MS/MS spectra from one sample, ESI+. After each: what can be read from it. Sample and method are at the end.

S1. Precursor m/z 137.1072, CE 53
tall [25-100%] | 95.061 [C5H7N2+ loss of C3H6] 137.108 [precursor]
medium [5-25%] | 56.942 91.950 96.069 133.062
Assignment: The ion is C8H13N2+. (p = 0.97). It comes off at 5.3 min.
Chance of each structure: 3-methyl-1-propan-2-ylpyrazin-1-ium, Cc1c[n+](C(C)C)ccn1 as [M]+: 7% | 2-(cyclopropylmethyl)-1-methylimidazole, Cn1ccnc1CC1CC1 as [M+H]+: 5% | other: 88%

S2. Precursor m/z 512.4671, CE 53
tall [25-100%] | 85.029 [C4H5O2+] 512.471 [precursor]
medium [5-25%] | 57.034 [C3H5O+] 60.081 [C3H10N+] 84.081 [C5H10N+] 102.066 154.840 439.988 456.768
short [0-5%] | 51.926
Assignment: The ion is C31H62NO4+. Likely class: Fatty Acyls. (p = 1.00). It comes off at 5.4 min.

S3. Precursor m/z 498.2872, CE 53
tall [25-100%] | 55.055 [C4H7+] 67.055 [C5H7+] 79.055 [C6H7+] 81.070 [C6H9+] 91.055 [C7H7+] 93.070 [C7H9+] 105.070 [C8H9+] 126.023 [C2H8NO3S+] 480.278 [C26H42NO5S+ loss of H2O] 498.288 [precursor]
Assignment: The ion is C26H44NO6S+. (p = 1.00). It comes off at 5.6 min.

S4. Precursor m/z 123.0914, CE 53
tall [25-100%] | 123.093 [precursor]
medium [5-25%] | 56.050 [C3H6N+ loss of C4H5N] 68.050 [C4H6N+ loss of C3H5N] 78.034 [C5H4N+ loss of C2H7N] 80.050 [C5H6N+ loss of C2H5N] 91.948 91.954 95.061 [C5H7N2+ loss of C2H4] 95.069
Assignment: Likely formula C7H10N2 ([M+H]+, ion C7H11N2+). (p = 0.96). It comes off at 5.8 min.

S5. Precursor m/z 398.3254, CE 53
tall [25-100%] | 85.029 [C4H5O2+] 398.328 [precursor]
medium [5-25%] | 55.055 [C4H7+] 57.034 [C3H5O+] 60.081 [C3H10N+] 91.949
short [0-5%] | 67.055 69.070 [C5H9+] 84.081 [C5H10N+] 149.944
Assignment: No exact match. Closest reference: CAR 16:0 ([M]+ 400.3421), shifted by -2.0157 (-H2). Ion formula C23H44NO4+. Most simply two fewer hydrogens (one more ring or double bond), position undetermined. The scaffold is a hypothesis. It comes off at 5.8 min.

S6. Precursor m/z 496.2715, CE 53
tall [25-100%] | 67.055 [C5H7+] 79.055 [C6H7+] 81.070 [C6H9+] 91.055 [C7H7+] 93.070 [C7H9+] 95.086 [C7H11+] 105.070 [C8H9+] 119.086 [C9H11+] 478.264 [C26H40NO5S+ loss of H2O] 496.274 [precursor]
Assignment: Precursor ion composition C26H42NO6S+; no structure assigned. It comes off at 5.9 min.

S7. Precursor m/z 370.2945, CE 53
tall [25-100%] | 85.029 [C4H5O2+]
medium [5-25%] | 57.034 [C3H5O+] 60.081 [C3H10N+] 84.081 [C5H10N+]
short [0-5%] | 57.070 [C4H9+]
Assignment: The ion is C21H40NO4+. Likely class: Fatty Acyls. (p = 1.00). It comes off at 6.0 min.

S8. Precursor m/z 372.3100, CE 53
tall [25-100%] | 85.029 [C4H5O2+] 86.032
medium [5-25%] | 57.034 [C3H5O+] 60.081 [C3H10N+] 91.950
short [0-5%] | 84.081 [C5H10N+] 203.061
Assignment: The ion is C21H42NO4+. Likely class: Fatty Acyls. (p = 1.00). It comes off at 6.0 min.

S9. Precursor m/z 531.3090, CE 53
tall [25-100%] | 55.055 [C4H7+] 67.055 [C5H7+] 79.055 [C6H7+] 81.070 [C6H9+] 91.055 [C7H7+] 93.070 [C7H9+] 95.086 [C7H11+] 103.898 129.070 [C10H9+] 514.284 [C26H44NO7S+ loss of NH3]
Assignment: Ion C26H47N2O7S+; neutral C26H43NO7S, RDBE 6; structure open. It comes off at 6.1 min.

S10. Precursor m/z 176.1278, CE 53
tall [25-100%] | 85.029 [C4H5O2+ loss of C4H13NO] 117.055 [C5H9O3+ loss of C3H9N] 176.129 [precursor]
medium [5-25%] | 57.034 [C3H5O+] 60.081 [C3H10N+] 157.976
Assignment: Likely formula C8H17NO3 ([M+H]+, ion C8H18NO3+). (p = 0.81). It comes off at 6.2 min.

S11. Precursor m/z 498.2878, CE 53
tall [25-100%] | 55.055 [C4H7+] 67.055 [C5H7+] 79.054 [C6H7+] 81.070 [C6H9+] 91.055 [C7H7+] 93.070 [C7H9+] 105.070 [C8H9+] 126.022 [C2H8NO3S+] 480.280 [C26H42NO5S+ loss of H2O] 498.291 [precursor]
Assignment: The ion is C26H44NO6S+. Likely class: Steroids and steroid derivatives. (p = 1.00). It comes off at 6.5 min.

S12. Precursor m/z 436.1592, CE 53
tall [25-100%] | 79.055 [C6H7+] 91.054 [C7H7+] 95.050 [C6H7O+] 103.055 [C8H7+] 105.070 [C8H9+] 107.050 [C7H7O+] 123.044 [C7H7O2+] 133.065 [C9H9O+] 243.102 [C15H15O3+]
medium [5-25%] | 436.162 [precursor]
Assignment: Likely formula C21H22O9 ([M+NH4]+, ion C21H26NO9+). (p = 0.97). It comes off at 6.5 min.
Chance of each structure for C21H22O9 [M+NH4]+: Equol 7-O-glucuronide, O=C(O)C1OC(Oc2ccc3c(c2)OCC(c2ccc(O)cc2)C3)C(O)C(O)C1O: 33% | Equol 4'-O-glucuronide, O=C(O)C1OC(Oc2ccc(C3COc4cc(O)ccc4C3)cc2)C(O)C(O)C1O: 6% | other: 61%

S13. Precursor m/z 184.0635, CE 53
tall [25-100%] | 60.081 [C3H10N+] 104.107 [C5H14NO+ loss of SO3] 184.064 [precursor]
medium [5-25%] | 58.066 [C3H8N+] 86.097 [C5H12N+ loss of H2O4S]
short [0-5%] | 71.073
Assignment: The ion is C5H14NO4S+. Likely class: Organic sulfuric acids and derivatives. (p = 1.00). It comes off at 6.7 min.

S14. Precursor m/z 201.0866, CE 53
tall [25-100%] | 70.065 [C4H8N+] 113.071 [C5H9N2O+ loss of C3H4O3]
medium [5-25%] | 114.055 [C5H8NO2+ loss of C3H5NO2] 159.077 [C6H11N2O3+ loss of C2H2O]
Assignment: The ion is C8H13N2O4+. Likely class: Carboxylic acids and derivatives. (p = 0.99). It comes off at 6.7 min.

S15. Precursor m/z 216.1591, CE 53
tall [25-100%] | 56.050 [C3H6N+] 86.097 [C5H12N+] 92.900 112.113 [C7H14N+] 158.118 [C8H16NO2+ loss of C3H6O]
medium [5-25%] | 69.070 [C5H9+] 88.040 [C3H6NO2+] 91.951 151.938 200.884
Assignment: Likely formula C11H21NO3 ([M+H]+, ion C11H22NO3+). Likely class: Carboxylic acids and derivatives. (p = 0.98). It comes off at 6.7 min.
Chance of each structure for C11H21NO3 [M+H]+: CC(=O)CC(C)NC(CC(C)C)C(=O)O: 30% | CCC(C)C(NC(C)CC(C)=O)C(=O)O: 6% | other: 64%

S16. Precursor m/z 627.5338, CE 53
tall [25-100%] | 55.055 [C4H7+] 57.070 [C4H9+] 67.055 [C5H7+] 79.055 [C6H7+] 91.055 [C7H7+] 95.050 [C6H7O+] 627.537 [precursor]
medium [5-25%] | 81.070 [C6H9+] 95.086 [C7H11+] 105.070 [C8H9+]
Assignment: Level 4: C41H71O4+. It comes off at 6.9 min.

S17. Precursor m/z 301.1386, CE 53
tall [25-100%] | 57.034 [C3H5O+] 79.055 [C6H7+] 91.948 93.058 [C6H7N+•] 106.065 [C7H8N+] 108.081 [C7H10N+] 134.060 [C8H8NO+] 151.087 [C8H11N2O+] 283.129 [C13H19N2O5+ loss of H2O]
medium [5-25%] | 95.049 [C6H7O+]
Assignment: Likely formula C13H20N2O6 ([M+H]+, ion C13H21N2O6+). (p = 0.70). It comes off at 7.1 min.

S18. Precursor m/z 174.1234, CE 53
tall [25-100%] | 57.045 [C2H5N2+] 71.061 [C3H7N2+] 87.044 [C4H7O2+ loss of C3H9N3] 174.124 [precursor]
medium [5-25%] | 69.034 [C4H5O+] 91.055 104.071 [C4H10NO2+ loss of C3H6N2] 117.058 125.072 [C6H9N2O+ loss of CH7NO]
short [0-5%] | 150.826
Assignment: Likely formula C7H15N3O2 ([M+H]+, ion C7H16N3O2+). Likely class: Carboxylic acids and derivatives. (p = 0.95). It comes off at 7.2 min.
Chance of each structure for C7H15N3O2 [M+H]+: CN=C(NC)NCCCC(=O)O (in silico): 21% | other: 79%

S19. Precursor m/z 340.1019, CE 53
tall [25-100%] | 85.029 [C4H5O2+] 91.055 [C7H7+] 94.065 [C6H8N+] 122.060 [C7H8NO+] 164.071 [C9H10NO2+] 340.104 [precursor]
medium [5-25%] | 55.018 [C3H3O+] 71.013 [C3H3O2+] 73.029 [C3H5O2+] 91.950
Assignment: Likely formula C15H17NO8 ([M+H]+, ion C15H18NO8+). (p = 0.85). It comes off at 7.3 min.
Chance of each structure for C15H17NO8 [M+H]+: O=C1CCc2cc(OC3OC(C(=O)O)C(O)C(O)C3O)ccc2N1: 11% | O=C1CCc2cccc(OC3OC(C(=O)O)C(O)C(O)C3O)c2N1 (in silico): 4% | other: 85%

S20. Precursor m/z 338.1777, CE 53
tall [25-100%] | 238.127 [C13H20NOS+] 338.179 [precursor]
medium [5-25%] | 55.055 [C4H7+] 59.050 [C3H7O+] 100.022 [C4H6NS+] 164.054 [C9H10NS+] 178.069 [C10H12NS+] 190.070 204.085 [C12H14NS+] 331.680
Assignment: Formula C18H27NO3S ([M+H]+), rings plus double bonds: 6. No structure assigned. It comes off at 7.3 min.

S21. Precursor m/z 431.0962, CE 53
tall [25-100%] | 91.055 [C7H7+] 255.066 [C15H11O4+]
medium [5-25%] | 65.039 [C5H5+] 128.063 [C10H8+•] 137.024 [C7H5O3+] 152.063 [C12H8+•] 153.070 [C12H9+] 181.065 [C13H9O+] 199.076 [C13H11O2+] 431.099 [precursor]
Assignment: The ion is C21H19O10+. Likely class: Isoflavonoids. (p = 1.00). It comes off at 7.5 min.

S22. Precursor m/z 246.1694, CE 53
tall [25-100%] | 85.029 [C4H5O2+] 246.171 [precursor]
medium [5-25%] | 57.034 [C3H5O+] 57.070 [C4H9+] 58.066 [C3H8N+] 60.081 [C3H10N+]
Assignment: The ion is C12H24NO4+. Likely class: Fatty Acyls. (p = 1.00). It comes off at 7.5 min.

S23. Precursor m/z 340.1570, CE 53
tall [25-100%] | 250.126 [C14H20NOS+ loss of C3H6O3] 296.131 [C15H22NO3S+ loss of C2H4O] 340.159 [precursor]
medium [5-25%] | 58.996 [C2H3S+] 79.055 [C6H7+] 91.054 [C7H7+] 105.071 [C8H9+] 149.043 [C9H9S+] 150.038 [C8H8NS+] 238.126 [C13H20NOS+]
Assignment: Best ion formula, uncertain: C17H26NO4S+. (p = 0.54). It comes off at 7.6 min.

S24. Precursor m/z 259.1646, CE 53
tall [25-100%] | 56.050 [C3H6N+] 67.055 [C5H7+] 68.050 [C4H6N+] 84.045 [C4H6NO+] 130.050 [C5H8NO3+] 135.854 136.851 168.139 [C10H18NO+ loss of C2H5NO3] 196.133 [C11H18NO2+ loss of CH5NO2] 242.139 [C12H20NO4+ loss of NH3]
Assignment: Likely formula C12H22N2O4 ([M+H]+, ion C12H23N2O4+). Likely class: Carboxylic acids and derivatives. (p = 0.71). It comes off at 7.6 min.

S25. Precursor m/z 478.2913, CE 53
tall [25-100%] | 55.055 [C4H7+] 67.055 [C5H7+] 69.070 [C5H9+] 79.055 [C6H7+] 81.070 [C6H9+] 95.086 [C7H11+] 337.274 [C21H37O3+] 478.294 [precursor]
medium [5-25%] | 57.034 [C3H5O+] 91.054 [C7H7+]
Assignment: lysophosphatidylethanolamine; LPE 18:2; C23H44NO7P; [M+H]+. It comes off at 8.0 min.

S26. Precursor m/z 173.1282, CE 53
tall [25-100%] | 86.097 [C5H12N+ loss of C3H5NO2] 127.123 [C7H15N2+ loss of CH2O2] 173.129 [precursor]
medium [5-25%] | 59.061 [C2H7N2+] 69.070 [C5H9+] 71.061 [C3H7N2+] 73.065 97.065 132.102
short [0-5%] | 55.018
Assignment: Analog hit: 2-methyl-2-(piperidin-1-yl)propanoic acid | CC(C)(C(=O)O)N1CCCCC1 | [M+H]+ | delta +0.9952 | +N -CH. Ion C8H17N2O2+, neutral C8H16N2O2. The formula is firmer than the structure. It comes off at 8.1 min.

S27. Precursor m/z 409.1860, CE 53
tall [25-100%] | 91.055 [C7H7+] 115.055 [C9H7+] 117.057 [C8H7N+•] 118.066 [C8H8N+] 146.061 [C9H8NO+] 188.071 [C11H10NO2+] 205.098 [C11H13N2O2+]
medium [5-25%] | 130.066 [C9H8N+] 142.065 [C10H8N+] 143.073 [C10H9N+•]
Assignment: The ion is C22H25N4O4+. (p = 0.94). It comes off at 9.0 min.
Chance of each structure for C11H12N2O2 [2M+H]+: Tryptophan, NC(Cc1c[nH]c2ccccc12)C(=O)O: 30% | other: 70%

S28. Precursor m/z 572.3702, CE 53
tall [25-100%] | 60.081 [C3H10N+] 71.073 86.097 [C5H12N+] 98.985 104.107 [C5H14NO+] 125.000 184.074 572.372 [precursor]
medium [5-25%] | 56.050 [C3H6N+] 58.066 [C3H8N+]
Assignment: Lipid LPC 20:1 (C28H56NO7P, [M+Na]+); chains and positions are not fixed. This ion alone may not settle the call. (p = 0.91). It comes off at 9.1 min.

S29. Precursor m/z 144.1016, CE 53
tall [25-100%] | 84.081 [C5H10N+ loss of C2H4O2]
medium [5-25%] | 144.102 [precursor]
short [0-5%] | 56.050 82.065
Assignment: The ion is C7H14NO2+. (p = 0.99). It comes off at 9.4 min.

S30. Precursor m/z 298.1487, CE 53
tall [25-100%] | 55.055 [C4H7+] 72.081 [C4H10N+] 118.087 [C5H12NO2+]
medium [5-25%] | 57.058
Assignment: C11H24NO8+ fits the precursor and fragments; [M+H]+ of C11H23NO8. Structure not assigned. It comes off at 9.6 min.

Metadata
Species: Rattus norvegicus
Instrument: Thermo Q Exactive Orbitrap
Preparation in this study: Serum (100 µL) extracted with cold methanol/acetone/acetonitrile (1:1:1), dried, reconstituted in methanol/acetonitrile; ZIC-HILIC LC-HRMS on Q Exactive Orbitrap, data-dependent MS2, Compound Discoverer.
Material: serum
Treatment: fluoxetine
Dose: 15 mg/kg/day
Time: 3 weeks treatment
Health: control (group housed)
Project: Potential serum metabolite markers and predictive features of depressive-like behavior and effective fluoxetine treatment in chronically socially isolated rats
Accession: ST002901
